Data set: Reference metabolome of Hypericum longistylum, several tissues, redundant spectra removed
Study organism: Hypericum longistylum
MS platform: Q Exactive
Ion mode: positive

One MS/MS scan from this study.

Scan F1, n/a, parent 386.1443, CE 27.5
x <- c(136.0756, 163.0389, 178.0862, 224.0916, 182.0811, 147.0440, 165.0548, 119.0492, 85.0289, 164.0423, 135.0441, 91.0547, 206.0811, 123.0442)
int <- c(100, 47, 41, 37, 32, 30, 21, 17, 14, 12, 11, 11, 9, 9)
assignment <- c("C8H10NO+", "C9H7O3+", "C10H12NO2+", "C11H14NO4+ loss of C6H10O5", "C9H12NO3+", "C9H7O2+", "C9H9O3+", "C8H7O+", "C4H5O2+", NA, "C8H7O2+", "C7H7+", "C11H12NO3+ loss of C6H12O6", "C7H7O2+")

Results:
F1 (386.1443): Ion formula C17H24NO9+; adduct and structure open.
